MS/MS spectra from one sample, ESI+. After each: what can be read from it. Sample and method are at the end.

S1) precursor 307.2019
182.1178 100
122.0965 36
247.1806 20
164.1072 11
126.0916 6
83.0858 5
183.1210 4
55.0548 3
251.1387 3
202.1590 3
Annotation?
Ion formula probably C17H27N2O3+. Retention 246 s.
Annotated peaks: 83.0858: C6H11+; 122.0965: C8H12N+; 126.0916: C7H12NO+; 164.1072: C10H14NO+; 182.1178: C10H16NO2+; 247.1806: C15H23N2O+ loss of C2H4O2

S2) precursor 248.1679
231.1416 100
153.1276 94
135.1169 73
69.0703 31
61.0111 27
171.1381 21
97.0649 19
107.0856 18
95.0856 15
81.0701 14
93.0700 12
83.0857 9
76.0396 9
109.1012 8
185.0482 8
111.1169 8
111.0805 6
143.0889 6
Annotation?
Composition C12H26NO2S+; not identified further. Retention 247 s.
Annotated peaks: 61.0111: C2H5S+; 69.0703: C5H9+; 76.0396: C2H6NO2+; 81.0701: C6H9+; 83.0857: C6H11+; 93.0700: C7H9+; 95.0856: C7H11+; 97.0649: C6H9O+; 107.0856: C8H11+; 109.1012: C8H13+; 111.0805: C7H11O+; 111.1169: C8H15+; 135.1169: C10H15+; 143.0889: C8H15S+; 153.1276: C10H17O+ loss of C2H9NOS; 171.1381: C10H19O2+ loss of C2H7NS; 231.1416: C12H23O2S+ loss of NH3

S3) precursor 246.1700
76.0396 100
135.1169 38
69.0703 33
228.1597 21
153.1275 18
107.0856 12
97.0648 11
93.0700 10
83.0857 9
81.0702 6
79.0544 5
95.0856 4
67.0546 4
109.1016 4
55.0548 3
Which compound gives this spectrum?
[M+H]+, C12H23NO4, C(C)CCCCCC(O)CC(=O)NCC(=O)O, 3-hydroxydecanoyl glycine [level 2] A positional isomer or stereoisomer could give the same spectrum. Retention 249 s.
Annotated peaks: 55.0548: C4H7+; 67.0546: C5H7+; 69.0703: C5H9+; 76.0396: C2H6NO2+; 79.0544: C6H7+; 81.0702: C6H9+; 83.0857: C6H11+; 93.0700: C7H9+; 95.0856: C7H11+; 97.0648: C6H9O+; 107.0856: C8H11+; 109.1016: C8H13+; 135.1169: C10H15+; 153.1275: C10H17O+ loss of C2H7NO3; 228.1597: C12H22NO3+ loss of H2O

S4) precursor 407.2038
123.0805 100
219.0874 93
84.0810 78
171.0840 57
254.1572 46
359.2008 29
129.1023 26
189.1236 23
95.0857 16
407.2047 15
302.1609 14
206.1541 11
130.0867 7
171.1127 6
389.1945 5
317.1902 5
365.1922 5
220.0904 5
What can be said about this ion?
C18H35N2O4S2+; most likely C18H34N2O4S2 as [M+H]+. No structure assigned. Retention 249 s.
Annotated peaks: 84.0810: C5H10N+; 95.0857: C7H11+; 123.0805: C8H11O+; 129.1023: C6H13N2O+; 130.0867: C6H12NO2+; 171.0840: C9H15OS+; 171.1127: C8H15N2O2+; 189.1236: C8H17N2O3+; 206.1541: C13H20NO+; 219.0874: C10H19OS2+; 254.1572: C14H24NOS+; 302.1609: C15H28NOS2+; 317.1902: C15H29N2O3S+ loss of C3H6OS; 359.2008: C17H31N2O4S+ loss of CH4S; 365.1922: C16H33N2O3S2+ loss of C2H2O; 389.1945: C18H33N2O3S2+ loss of H2O; 407.2047: C18H35N2O4S2+ (precursor)
Ranked candidates for C18H34N2O4S2 [M+H]+: CSCCC(CCCCC(=O)NCCCCC(NC(C)=O)C(=O)O)SC (in silico): 12%; none of these: 88%

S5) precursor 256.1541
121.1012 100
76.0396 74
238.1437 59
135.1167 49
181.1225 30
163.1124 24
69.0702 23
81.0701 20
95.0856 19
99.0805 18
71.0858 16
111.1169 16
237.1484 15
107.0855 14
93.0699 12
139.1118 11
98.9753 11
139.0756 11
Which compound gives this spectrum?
C13H22NO4+; most likely C13H21NO4 as [M+H]+. No structure assigned. Retention 250 s.
Annotated peaks: 69.0702: C5H9+; 71.0858: C5H11+; 76.0396: C2H6NO2+; 81.0701: C6H9+; 93.0699: C7H9+; 95.0856: C7H11+; 99.0805: C6H11O+; 107.0855: C8H11+; 111.1169: C8H15+; 121.1012: C9H13+; 135.1167: C10H15+; 139.0756: C8H11O2+; 139.1118: C9H15O+; 163.1124: C11H15O+ loss of C2H7NO3; 181.1225: C11H17O2+ loss of C2H5NO2; 238.1437: C13H20NO3+ loss of H2O

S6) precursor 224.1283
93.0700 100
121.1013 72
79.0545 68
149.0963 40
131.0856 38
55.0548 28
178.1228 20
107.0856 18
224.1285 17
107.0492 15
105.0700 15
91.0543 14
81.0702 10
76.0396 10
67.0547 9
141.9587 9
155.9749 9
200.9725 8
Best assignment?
Composition C12H18NO3+; not identified further. Class: Carboxylic acids and derivatives. Retention 251 s.
Annotated peaks: 55.0548: C4H7+; 67.0547: C5H7+; 76.0396: C2H6NO2+; 79.0545: C6H7+; 81.0702: C6H9+; 91.0543: C7H7+; 93.0700: C7H9+; 105.0700: C8H9+; 107.0492: C7H7O+; 107.0856: C8H11+; 121.1013: C9H13+; 131.0856: C10H11+ loss of C2H7NO3; 149.0963: C10H13O+ loss of C2H5NO2; 178.1228: C11H16NO+ loss of CH2O2; 224.1285: C12H18NO3+ (precursor)

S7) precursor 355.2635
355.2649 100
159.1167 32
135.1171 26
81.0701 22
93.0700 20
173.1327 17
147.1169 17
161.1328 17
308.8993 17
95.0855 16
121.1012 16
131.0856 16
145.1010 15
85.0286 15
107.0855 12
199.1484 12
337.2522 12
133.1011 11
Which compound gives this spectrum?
Composition C24H35O2+; not identified further. Class: Steroids and steroid derivatives. Retention 251 s.
Annotated peaks: 81.0701: C6H9+; 85.0286: C4H5O2+; 93.0700: C7H9+; 95.0855: C7H11+; 107.0855: C8H11+; 121.1012: C9H13+; 131.0856: C10H11+; 133.1011: C10H13+; 135.1171: C10H15+; 145.1010: C11H13+; 147.1169: C11H15+; 159.1167: C12H15+; 161.1328: C12H17+; 173.1327: C13H17+; 199.1484: C15H19+; 337.2522: C24H33O+ loss of H2O; 355.2649: C24H35O2+ (precursor)
Ranked candidates for C24H38O4 [M+H-2H2O]+: Apocholic acid, CC(CCC(=O)O)C1CCC2=C3CCC4CC(O)CCC4(C)C3CC(O)C21C: 7%; 3a,7k-chenodeoxy-cholic-acid, CC(CCC(=O)O)C1CCC2C3C(=O)CC4CC(O)CCC4(C)C3CCC12C: 4%; none of these: 89%

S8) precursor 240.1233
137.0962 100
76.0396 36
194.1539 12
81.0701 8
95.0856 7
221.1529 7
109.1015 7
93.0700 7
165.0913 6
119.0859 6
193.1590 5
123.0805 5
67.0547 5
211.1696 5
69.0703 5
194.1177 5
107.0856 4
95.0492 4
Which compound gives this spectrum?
C12H18NO4+; most likely C12H17NO4 as [M+H]+. No structure assigned. Class: Carboxylic acids and derivatives. Retention 252 s.
Annotated peaks: 67.0547: C5H7+; 69.0703: C5H9+; 76.0396: C2H6NO2+; 81.0701: C6H9+; 93.0700: C7H9+; 95.0492: C6H7O+; 95.0856: C7H11+; 107.0856: C8H11+; 109.1015: C8H13+; 119.0859: C9H11+; 123.0805: C8H11O+; 137.0962: C9H13O+; 165.0913: C10H13O2+ loss of C2H5NO2; 194.1177: C11H16NO2+ loss of CH2O2

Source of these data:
Source: Mus musculus
MS platform: Q Exactive
Material: serum
Treatment: sleep deprivation
Extract: methanol-water (4:1)
Strain: C57BL/6N
Method: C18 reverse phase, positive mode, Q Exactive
Project: ONR Primary - plasma
Keywords: sleep, GNPS, plasma, metabolomics
